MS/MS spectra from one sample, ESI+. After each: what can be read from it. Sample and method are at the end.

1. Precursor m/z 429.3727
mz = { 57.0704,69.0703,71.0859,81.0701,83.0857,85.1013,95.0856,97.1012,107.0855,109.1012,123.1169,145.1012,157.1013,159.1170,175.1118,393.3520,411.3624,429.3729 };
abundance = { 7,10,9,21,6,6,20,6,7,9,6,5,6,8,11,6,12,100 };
ann = ["C4H9+","C5H9+","C5H11+","C6H9+","C6H11+","C6H13+","C7H11+","C7H13+","C8H11+","C8H13+","C9H15+","C11H13+","C12H13+","C12H15+","C12H15O+","C29H45+ (2 H2O lost)","C29H47O+ (H2O lost)","C29H49O2+ precursor"]
What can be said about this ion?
Level 3: related to the [M+H-H2O]+ ion of cholestan-6-oxo-3,5-diol (LMST01010126), CC(C)CCCC(C)C1CCC2C3CC(=O)C4(O)CC(O)CCC4(C)C3CCC12C, with +C2H4 (+28.0313 Da). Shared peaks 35, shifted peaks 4. Ion formula C29H49O2+. The formula is firmer than the structure. RT = 5.9 min

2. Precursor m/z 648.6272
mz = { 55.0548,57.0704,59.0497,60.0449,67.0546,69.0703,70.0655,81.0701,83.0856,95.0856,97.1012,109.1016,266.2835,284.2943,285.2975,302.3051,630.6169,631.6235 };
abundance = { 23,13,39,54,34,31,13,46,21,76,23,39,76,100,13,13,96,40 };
ann = ["C4H7+","C4H9+","C3H7O+","C2H6NO+","C5H7+","C5H9+","C4H8N+","C6H9+","C6H11+","C7H11+","C7H13+","C8H13+","C18H36N+","C18H38NO+","","C18H40NO2+","C42H80NO2+ (H2O lost)",""]
Annotation?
Ion C42H82NO3+, likely [M+H]+ of C42H81NO3; structure open. Likely class: Sphingolipids. RT = 5.9 min

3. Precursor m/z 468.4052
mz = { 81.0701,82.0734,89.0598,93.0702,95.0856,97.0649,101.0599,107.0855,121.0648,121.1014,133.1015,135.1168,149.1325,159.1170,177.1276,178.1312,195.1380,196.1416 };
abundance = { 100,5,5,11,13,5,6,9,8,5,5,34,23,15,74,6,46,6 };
ann = ["C6H9+","","","C7H9+","C7H11+","C6H9O+","C5H9O2+","C8H11+","C8H9O+","C9H13+","C10H13+","C10H15+","C11H17+","C12H15+","C12H17O+","","C12H19O2+",""]
Which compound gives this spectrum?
Ion C28H54NO4+, likely [M+NH4]+ of C28H50O4; structure open. RT = 5.9 min

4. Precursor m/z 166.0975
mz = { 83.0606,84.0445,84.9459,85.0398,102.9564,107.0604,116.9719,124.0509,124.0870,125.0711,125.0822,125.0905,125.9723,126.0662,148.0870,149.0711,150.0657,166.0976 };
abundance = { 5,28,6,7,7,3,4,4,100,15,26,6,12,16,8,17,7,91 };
ann = ["C4H7N2+ (C4H5NO lost)","C4H6NO+ (C4H6N2 lost)","","C3H5N2O+ (C5H7N lost)","","","","","C6H10N3+ (C2H2O lost)","C6H9N2O+ (C2H3N lost)","","","","C5H8N3O+ (C3H4 lost)","C8H10N3+ (H2O lost)","C8H9N2O+ (NH3 lost)","C7H8N3O+ (CH4 lost)","C8H12N3O+ precursor"]
Identity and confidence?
The ion is C8H12N3O+. RT = 5.9 min

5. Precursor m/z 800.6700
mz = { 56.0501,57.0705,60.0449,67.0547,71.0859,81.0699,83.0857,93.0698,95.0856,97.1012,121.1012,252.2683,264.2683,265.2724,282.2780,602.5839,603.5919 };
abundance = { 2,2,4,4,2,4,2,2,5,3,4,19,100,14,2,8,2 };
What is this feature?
Not annotated. RT = 6.0 min

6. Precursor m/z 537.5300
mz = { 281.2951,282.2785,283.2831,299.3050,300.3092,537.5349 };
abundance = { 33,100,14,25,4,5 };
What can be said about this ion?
Unassigned. RT = 6.0 min

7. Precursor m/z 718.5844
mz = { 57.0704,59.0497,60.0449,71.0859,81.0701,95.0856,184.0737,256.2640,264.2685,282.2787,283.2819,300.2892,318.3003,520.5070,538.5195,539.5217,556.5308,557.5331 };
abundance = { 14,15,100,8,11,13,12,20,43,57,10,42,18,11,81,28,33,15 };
ann = ["C4H9+","C3H7O+","C2H6NO+","C5H11+","C6H9+","C7H11+","C9H12O4+•","C16H34NO+","C18H34N+","C18H36NO+","","C18H38NO2+","C18H40NO3+","C34H66NO2+","C34H68NO3+","","C34H70NO4+",""]
Identity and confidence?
Ion C40H80NO9+, likely [M+H]+ of C40H79NO9; structure open. RT = 6.0 min

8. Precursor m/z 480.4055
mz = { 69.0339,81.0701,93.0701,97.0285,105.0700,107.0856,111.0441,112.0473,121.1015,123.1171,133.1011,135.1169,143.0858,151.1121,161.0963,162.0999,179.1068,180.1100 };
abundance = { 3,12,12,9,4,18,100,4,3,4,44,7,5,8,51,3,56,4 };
ann = ["","C6H9+","C7H9+","C5H5O2+","","C8H11+","C6H7O2+","","","C9H15+","C10H13+","C10H15+","C11H11+","C10H15O+","C11H13O+","","C11H15O2+",""]
What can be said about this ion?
Ion C29H54NO4+, likely [M+NH4]+ of C29H50O4; structure open. RT = 6.0 min

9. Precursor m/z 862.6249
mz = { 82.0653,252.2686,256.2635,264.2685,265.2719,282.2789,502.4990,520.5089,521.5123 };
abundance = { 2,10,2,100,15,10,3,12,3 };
ann = ["C5H8N+","C17H34N+","C16H34NO+","C18H34N+","","C18H36NO+","C34H64NO+","C34H66NO2+",""]
Annotation?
Hex2Cer 18:1;O2/16:0, C46H87NO13, [M+H]+ (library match). RT = 6.0 min

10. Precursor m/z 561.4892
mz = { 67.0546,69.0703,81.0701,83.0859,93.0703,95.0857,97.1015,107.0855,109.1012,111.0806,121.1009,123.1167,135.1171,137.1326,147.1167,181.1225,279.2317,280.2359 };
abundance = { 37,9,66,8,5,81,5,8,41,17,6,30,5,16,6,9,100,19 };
ann = ["C5H7+","C5H9+","C6H9+","C6H11+","C7H9+","C7H11+","C7H13+","C8H11+","C8H13+","C7H11O+","C9H13+","C9H15+","C10H15+","C10H17+","C11H15+","C11H17O2+","C18H31O2+",""]
Best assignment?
The ion is C36H65O4+. Likely class: Fatty Acyls. RT = 6.1 min

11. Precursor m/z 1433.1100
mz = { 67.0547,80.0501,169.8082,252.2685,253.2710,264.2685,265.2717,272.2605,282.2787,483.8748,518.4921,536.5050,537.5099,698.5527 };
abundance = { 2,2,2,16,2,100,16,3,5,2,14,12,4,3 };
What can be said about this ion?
Unassigned. RT = 6.1 min

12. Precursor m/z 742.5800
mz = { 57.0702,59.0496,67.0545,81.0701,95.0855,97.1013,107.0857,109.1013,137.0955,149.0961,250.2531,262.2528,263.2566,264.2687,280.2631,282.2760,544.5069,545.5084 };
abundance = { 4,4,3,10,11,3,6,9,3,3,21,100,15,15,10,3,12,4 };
ann = ["C4H9+","C3H7O+","","C6H9+","C7H11+","","C8H11+","C8H13+","","","C17H32N+","C18H32N+","","C18H34N+","C18H34NO+","","C36H66NO2+",""]
What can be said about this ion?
Ion C42H80NO9+, likely [M+H]+ of C42H79NO9; structure open. RT = 6.1 min

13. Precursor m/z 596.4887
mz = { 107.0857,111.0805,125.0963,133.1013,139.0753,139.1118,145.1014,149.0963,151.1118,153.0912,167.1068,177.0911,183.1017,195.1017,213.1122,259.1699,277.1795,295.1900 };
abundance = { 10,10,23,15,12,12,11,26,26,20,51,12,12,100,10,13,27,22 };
ann = ["C8H11+","C7H11O+","C8H13O+","C10H13+","C8H11O2+","C9H15O+","C11H13+","C10H13O+","C10H15O+","C9H13O2+","C10H15O2+","C11H13O2+","C10H15O3+","C11H15O3+","C11H17O4+","C17H23O2+","C17H25O3+","C17H27O4+"]
Annotation?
Ion C35H66NO6+, likely [M+NH4]+ of C35H62O6; structure open. RT = 6.1 min

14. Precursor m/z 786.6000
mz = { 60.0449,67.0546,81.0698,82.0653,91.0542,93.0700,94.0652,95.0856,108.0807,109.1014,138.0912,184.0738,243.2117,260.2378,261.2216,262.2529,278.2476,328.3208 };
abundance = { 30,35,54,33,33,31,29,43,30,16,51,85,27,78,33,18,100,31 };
ann = ["C2H6NO+","C5H7+","C6H9+","C5H8N+","C7H7+","C7H9+","C6H8N+","C7H11+","C7H10N+","C8H13+","C8H12NO+","C5H15NO4P+","C18H27+","C18H30N+","C18H29O+","C18H32N+","C18H32NO+","C20H42NO2+"]
Identity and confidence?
PC 36:2, C44H84NO8P, [M+H]+; phosphatidylcholine by its class-specific fragments. RT = 6.1 min

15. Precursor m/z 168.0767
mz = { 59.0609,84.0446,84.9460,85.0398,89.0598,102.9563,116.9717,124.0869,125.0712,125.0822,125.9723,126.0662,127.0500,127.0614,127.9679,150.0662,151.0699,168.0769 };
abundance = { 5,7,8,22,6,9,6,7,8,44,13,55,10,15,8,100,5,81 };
ann = ["C2H7N2+","C4H6NO+ (C3H4N2O lost)","","C3H5N2O+ (C4H5NO lost)","","","","C6H10N3+ (CO2 lost)","C6H9N2O+ (HNCO lost)","","","C5H8N3O+ (C2H2O lost)","C5H7N2O2+ (C2H3N lost)","","","C7H8N3O+ (H2O lost)","","C7H10N3O2+ precursor"]
What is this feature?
Ion C7H10N3O2+, likely [M+H]+ of C7H9N3O2; structure open. RT = 6.1 min.
Chance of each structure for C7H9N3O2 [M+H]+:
N-(6-methoxypyrimidin-4-yl)acetamide, COc1cc(NC(C)=O)ncn1 (0.06)
CC(=O)c1c(N)nc(C)[nH]c1=O (in silico) (0.04)
N-(2-methyl-6-oxo-1H-pyrimidin-4-yl)acetamide, CC(=O)Nc1cc(=O)[nH]c(C)n1 (in silico) (0.03)
not listed (0.87)

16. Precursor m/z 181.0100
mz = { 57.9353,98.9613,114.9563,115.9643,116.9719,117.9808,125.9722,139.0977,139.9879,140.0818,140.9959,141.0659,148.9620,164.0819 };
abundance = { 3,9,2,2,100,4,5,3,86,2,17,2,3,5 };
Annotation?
No confident match or formula. RT = 6.2 min

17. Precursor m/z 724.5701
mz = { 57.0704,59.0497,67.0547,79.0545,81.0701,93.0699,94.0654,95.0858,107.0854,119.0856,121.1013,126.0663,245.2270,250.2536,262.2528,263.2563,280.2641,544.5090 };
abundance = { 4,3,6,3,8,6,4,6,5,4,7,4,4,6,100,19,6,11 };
ann = ["","","","","","C7H9+","C6H8N+","C7H11+","C8H11+","C9H11+","C9H13+","","C18H29+","C17H32N+","C18H32N+","","C18H34NO+","C36H66NO2+"]
What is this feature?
Tentative: HexCer 18:2;O2/18:1 (C42H77NO8, [M+H]+). RT = 6.2 min

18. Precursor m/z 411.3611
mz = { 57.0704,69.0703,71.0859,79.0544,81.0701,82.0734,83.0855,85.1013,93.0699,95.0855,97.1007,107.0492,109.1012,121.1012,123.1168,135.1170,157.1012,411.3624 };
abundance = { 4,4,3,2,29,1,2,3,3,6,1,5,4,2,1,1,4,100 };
ann = ["C4H9+","C5H9+","C5H11+","C6H7+","C6H9+","","C6H11+","C6H13+","C7H9+","C7H11+","C7H13+","C7H7O+","C8H13+","C9H13+","C9H15+","C10H15+","C12H13+","C29H47O+ precursor"]
What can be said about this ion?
The ion is C29H47O+. RT = 6.2 min

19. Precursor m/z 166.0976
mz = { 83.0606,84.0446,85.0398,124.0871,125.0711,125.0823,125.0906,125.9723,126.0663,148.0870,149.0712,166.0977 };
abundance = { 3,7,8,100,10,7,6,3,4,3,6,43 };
ann = ["","C4H6NO+ (C4H6N2 lost)","C3H5N2O+ (C5H7N lost)","C6H10N3+ (C2H2O lost)","C6H9N2O+ (C2H3N lost)","","","","C5H8N3O+ (C3H4 lost)","","C8H9N2O+ (NH3 lost)","C8H12N3O+ precursor"]
Annotation?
Ion C8H12N3O+, likely [M+H]+ of C8H11N3O; structure open. RT = 6.3 min.
Chance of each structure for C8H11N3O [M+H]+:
N-(4,6-dimethylpyrimidin-2-yl)acetamide, CC(=O)Nc1nc(C)cc(C)n1 (0.05)
N-(2,5-dimethylpyrimidin-4-yl)acetamide, CC(=O)Nc1nc(C)ncc1C (in silico) (0.05)
not listed (0.90)

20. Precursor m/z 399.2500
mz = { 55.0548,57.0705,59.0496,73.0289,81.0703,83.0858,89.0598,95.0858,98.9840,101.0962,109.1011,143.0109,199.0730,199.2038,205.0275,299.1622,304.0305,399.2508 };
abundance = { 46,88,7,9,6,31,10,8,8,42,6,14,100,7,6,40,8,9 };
ann = ["C4H7+","C4H9+","C3H7O+","C3H5O2+","C6H9+","C6H11+","C4H9O2+","C7H11+","H4O4P+","C6H13O+","C8H13+","C2H8O5P+","C6H16O5P+","","","C12H28O6P+","","C18H40O7P+ precursor"]
Annotation?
The ion is C18H40O7P+. Likely class: Organic phosphoric acids and derivatives. RT = 6.3 min

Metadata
Source: Homo sapiens
Acquired on: Q Exactive
Study design: Untargeted metabolomics of samples from infants, covering stool, oral, arm skin swabs and colostrum collected over the first days to two weeks of life. The design allows comparison of body sites and of collection days, with solvent blanks and standard mixes as controls.
This injection: material: feces; extract: ethanol-water (9:1); method: C18 reverse phase, positive ESI, Q Exactive; time: day 6
Keywords: SEED, untargeted metabolomics, fecal
